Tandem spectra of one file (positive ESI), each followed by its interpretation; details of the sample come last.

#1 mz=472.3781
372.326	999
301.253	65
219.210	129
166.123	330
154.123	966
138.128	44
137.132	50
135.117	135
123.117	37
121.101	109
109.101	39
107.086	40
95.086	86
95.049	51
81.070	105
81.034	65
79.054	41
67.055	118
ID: Ion formula C30H50NO3+; adduct and structure open. Likely class: Prenol lipids. (p = 0.96). Observed at 377 s.
Peaks: 67.055 = C5H7+; 79.054 = C6H7+; 81.034 = C5H5O+; 81.070 = C6H9+; 95.049 = C6H7O+; 95.086 = C7H11+; 121.101 = C9H13+; 135.117 = C10H15+; 137.132 = C10H17+; 138.128 = C9H16N+; 154.123 = C9H16NO+; 166.123 = C10H16NO+; 219.210 = C16H27+; 301.253 = C21H33O+ (C9H17NO2 lost); 372.326 = C25H42NO+ (C5H8O2 lost)

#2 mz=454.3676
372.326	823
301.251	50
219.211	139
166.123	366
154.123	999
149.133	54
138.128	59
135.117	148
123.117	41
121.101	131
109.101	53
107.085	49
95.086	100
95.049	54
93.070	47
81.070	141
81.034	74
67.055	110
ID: Ion formula C30H48NO2+; adduct and structure open. (p = 0.99). Observed at 378 s.
Peaks: 67.055 = C5H7+; 81.034 = C5H5O+; 81.070 = C6H9+; 93.070 = C7H9+; 95.049 = C6H7O+; 95.086 = C7H11+; 107.085 = C8H11+; 109.101 = C8H13+; 121.101 = C9H13+; 123.117 = C9H15+; 135.117 = C10H15+; 138.128 = C9H16N+; 149.133 = C11H17+; 154.123 = C9H16NO+; 166.123 = C10H16NO+; 219.211 = C16H27+; 372.326 = C25H42NO+ (C5H6O lost)

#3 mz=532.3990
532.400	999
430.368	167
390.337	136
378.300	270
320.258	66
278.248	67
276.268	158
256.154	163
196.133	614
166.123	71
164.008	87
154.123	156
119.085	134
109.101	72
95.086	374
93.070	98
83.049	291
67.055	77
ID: Best ion formula, uncertain: C32H54NO5+. (p = 0.89). Observed at 378 s.
Peaks: 67.055 = C5H7+; 83.049 = C5H7O+; 93.070 = C7H9+; 95.086 = C7H11+; 109.101 = C8H13+; 119.085 = C9H11+; 154.123 = C9H16NO+; 166.123 = C10H16NO+; 196.133 = C11H18NO2+; 256.154 = C13H22NO4+; 276.268 = C19H34N+; 278.248 = C18H32NO+; 320.258 = C20H34NO2+; 378.300 = C23H40NO3+ (C9H14O2 lost); 390.337 = C25H44NO2+ (C7H10O3 lost); 430.368 = C28H48NO2+ (C4H6O3 lost); 532.400 = precursor

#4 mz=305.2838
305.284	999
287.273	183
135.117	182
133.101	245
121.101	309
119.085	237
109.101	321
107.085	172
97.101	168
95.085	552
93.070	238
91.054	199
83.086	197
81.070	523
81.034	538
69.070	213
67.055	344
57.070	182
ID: Ion formula C21H37O+; adduct and structure open. (p = 1.00). Observed at 378 s.
Peaks: 57.070 = C4H9+; 67.055 = C5H7+; 69.070 = C5H9+; 81.034 = C5H5O+; 81.070 = C6H9+; 83.086 = C6H11+; 91.054 = C7H7+; 93.070 = C7H9+; 95.085 = C7H11+; 97.101 = C7H13+; 107.085 = C8H11+ (C13H26O lost); 109.101 = C8H13+ (C13H24O lost); 119.085 = C9H11+ (C12H26O lost); 121.101 = C9H13+ (C12H24O lost); 133.101 = C10H13+ (C11H24O lost); 135.117 = C10H15+ (C11H22O lost); 287.273 = C21H35+ (H2O lost); 305.284 = precursor

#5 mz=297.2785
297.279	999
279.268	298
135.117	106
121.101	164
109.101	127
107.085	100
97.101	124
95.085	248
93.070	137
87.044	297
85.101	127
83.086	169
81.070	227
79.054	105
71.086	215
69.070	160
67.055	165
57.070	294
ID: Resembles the [M+H]+ spectrum of FA 16:1 (m/z 255.2319); the precursor differs by +C3H6. Likely C19H36O2, observed as [M+H]+. Most simply C3H6 more (longer chain), position undetermined. The scaffold is a hypothesis. Observed at 379 s.
Peaks: 57.070 = C4H9+; 67.055 = C5H7+; 69.070 = C5H9+; 71.086 = C5H11+; 79.054 = C6H7+; 81.070 = C6H9+; 83.086 = C6H11+; 85.101 = C6H13+; 93.070 = C7H9+; 95.085 = C7H11+; 97.101 = C7H13+; 107.085 = C8H11+ (C11H26O2 lost); 109.101 = C8H13+ (C11H24O2 lost); 121.101 = C9H13+ (C10H24O2 lost); 135.117 = C10H15+ (C9H22O2 lost); 279.268 = C19H35O+ (H2O lost); 297.279 = precursor

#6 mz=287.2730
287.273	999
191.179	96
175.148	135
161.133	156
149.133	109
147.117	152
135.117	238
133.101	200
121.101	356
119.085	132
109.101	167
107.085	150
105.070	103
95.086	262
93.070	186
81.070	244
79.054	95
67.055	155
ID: Ion formula C21H35+; adduct and structure open. (p = 0.99). Observed at 379 s.
Peaks: 67.055 = C5H7+; 79.054 = C6H7+; 81.070 = C6H9+; 93.070 = C7H9+ (C14H26 lost); 95.086 = C7H11+ (C14H24 lost); 105.070 = C8H9+ (C13H26 lost); 107.085 = C8H11+ (C13H24 lost); 109.101 = C8H13+ (C13H22 lost); 119.085 = C9H11+ (C12H24 lost); 121.101 = C9H13+ (C12H22 lost); 133.101 = C10H13+ (C11H22 lost); 135.117 = C10H15+ (C11H20 lost); 147.117 = C11H15+ (C10H20 lost); 149.133 = C11H17+ (C10H18 lost); 161.133 = C12H17+ (C9H18 lost); 175.148 = C13H19+ (C8H16 lost); 191.179 = C14H23+ (C7H12 lost); 287.273 = precursor

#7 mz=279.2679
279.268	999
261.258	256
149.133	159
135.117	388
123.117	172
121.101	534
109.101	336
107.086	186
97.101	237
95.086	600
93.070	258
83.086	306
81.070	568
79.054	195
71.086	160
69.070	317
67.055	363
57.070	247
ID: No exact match. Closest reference: FA 18:1 ([M+H-H2O]+ 265.2526), shifted by +14.0157 (+CH2). That gives C19H35O+. Suggests one more CH2 (methylated form or homolog). Possibly an in-source product of scan 5. Observed at 379 s.
Peaks: 57.070 = C4H9+; 67.055 = C5H7+; 69.070 = C5H9+; 71.086 = C5H11+; 79.054 = C6H7+; 81.070 = C6H9+ (C13H26O lost); 83.086 = C6H11+ (C13H24O lost); 93.070 = C7H9+ (C12H26O lost); 95.086 = C7H11+ (C12H24O lost); 97.101 = C7H13+ (C12H22O lost); 107.086 = C8H11+ (C11H24O lost); 109.101 = C8H13+ (C11H22O lost); 121.101 = C9H13+ (C10H22O lost); 123.117 = C9H15+ (C10H20O lost); 135.117 = C10H15+ (C9H20O lost); 149.133 = C11H17+ (C8H18O lost); 261.258 = C19H33+ (H2O lost); 279.268 = precursor

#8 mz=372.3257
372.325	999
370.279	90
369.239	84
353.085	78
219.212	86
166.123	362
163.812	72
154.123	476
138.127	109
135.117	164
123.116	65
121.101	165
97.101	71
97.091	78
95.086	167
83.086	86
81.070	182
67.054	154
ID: Ion formula C25H42NO+; adduct and structure open. (p = 0.99). Observed at 379 s.
Peaks: 67.054 = C5H7+; 81.070 = C6H9+; 83.086 = C6H11+; 95.086 = C7H11+; 97.101 = C7H13+; 121.101 = C9H13+; 123.116 = C9H15+; 135.117 = C10H15+; 138.127 = C9H16N+; 154.123 = C9H16NO+; 166.123 = C10H16NO+; 219.212 = C16H27+ (C9H15NO lost); 372.325 = precursor

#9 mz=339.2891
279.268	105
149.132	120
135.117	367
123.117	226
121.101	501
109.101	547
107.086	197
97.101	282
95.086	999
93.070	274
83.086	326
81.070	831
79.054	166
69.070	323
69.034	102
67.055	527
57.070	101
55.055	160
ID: Ion formula C21H39O3+; adduct and structure open. Likely class: Glycerolipids. (p = 1.00). Observed at 382 s.
Peaks: 55.055 = C4H7+; 57.070 = C4H9+; 67.055 = C5H7+; 69.034 = C4H5O+; 69.070 = C5H9+; 79.054 = C6H7+; 81.070 = C6H9+; 83.086 = C6H11+; 93.070 = C7H9+; 95.086 = C7H11+; 97.101 = C7H13+; 107.086 = C8H11+; 109.101 = C8H13+; 121.101 = C9H13+; 123.117 = C9H15+; 135.117 = C10H15+; 149.132 = C11H17+ (C10H22O3 lost); 279.268 = C19H35O+ (C2H4O2 lost)

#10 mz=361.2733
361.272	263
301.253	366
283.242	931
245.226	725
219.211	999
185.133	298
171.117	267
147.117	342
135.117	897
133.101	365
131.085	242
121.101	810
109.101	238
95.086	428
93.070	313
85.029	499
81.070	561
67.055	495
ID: Ion formula C23H37O3+; adduct and structure open. (p = 1.00). Observed at 383 s.
Peaks: 67.055 = C5H7+; 81.070 = C6H9+; 85.029 = C4H5O2+; 93.070 = C7H9+; 95.086 = C7H11+; 109.101 = C8H13+; 121.101 = C9H13+; 131.085 = C10H11+; 133.101 = C10H13+; 135.117 = C10H15+; 147.117 = C11H15+; 171.117 = C13H15+ (C10H22O3 lost); 185.133 = C14H17+ (C9H20O3 lost); 219.211 = C16H27+ (C7H10O3 lost); 245.226 = C18H29+ (C5H8O3 lost); 283.242 = C21H31+ (C2H6O3 lost); 301.253 = C21H33O+ (C2H4O2 lost); 361.272 = precursor

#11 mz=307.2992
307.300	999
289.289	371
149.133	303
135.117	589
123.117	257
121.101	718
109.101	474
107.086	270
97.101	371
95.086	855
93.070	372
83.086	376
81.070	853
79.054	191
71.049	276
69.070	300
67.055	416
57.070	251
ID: Ion formula C21H39O+; adduct and structure open. (p = 0.99). Observed at 383 s.
Peaks: 57.070 = C4H9+; 67.055 = C5H7+; 69.070 = C5H9+; 71.049 = C4H7O+; 79.054 = C6H7+; 81.070 = C6H9+; 83.086 = C6H11+; 93.070 = C7H9+; 95.086 = C7H11+; 97.101 = C7H13+; 107.086 = C8H11+; 109.101 = C8H13+ (C13H26O lost); 121.101 = C9H13+ (C12H26O lost); 123.117 = C9H15+ (C12H24O lost); 135.117 = C10H15+ (C11H24O lost); 149.133 = C11H17+ (C10H22O lost); 289.289 = C21H37+ (H2O lost); 307.300 = precursor

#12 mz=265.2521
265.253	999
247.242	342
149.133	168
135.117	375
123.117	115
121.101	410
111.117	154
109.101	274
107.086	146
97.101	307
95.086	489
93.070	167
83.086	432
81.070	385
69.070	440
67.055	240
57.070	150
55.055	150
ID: Ion formula C18H33O+; adduct and structure open. Likely class: Fatty Acyls. (p = 1.00). Observed at 385 s.
Peaks: 55.055 = C4H7+; 57.070 = C4H9+; 67.055 = C5H7+ (C13H26O lost); 69.070 = C5H9+ (C13H24O lost); 81.070 = C6H9+ (C12H24O lost); 83.086 = C6H11+ (C12H22O lost); 93.070 = C7H9+ (C11H24O lost); 95.086 = C7H11+ (C11H22O lost); 97.101 = C7H13+ (C11H20O lost); 107.086 = C8H11+ (C10H22O lost); 109.101 = C8H13+ (C10H20O lost); 111.117 = C8H15+ (C10H18O lost); 121.101 = C9H13+ (C9H20O lost); 123.117 = C9H15+ (C9H18O lost); 135.117 = C10H15+ (C8H18O lost); 149.133 = C11H17+ (C7H16O lost); 247.242 = C18H31+ (H2O lost); 265.253 = precursor

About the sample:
Source: Homo sapiens
Mass spectrometer: Q Exactive
Clinical group: rheumatoid arthritis
Treatment: Rox diet
Material: feces
Time: 14 days after diet start
Study: Pilot Data - Human Rheumatoid arthritis
Accession: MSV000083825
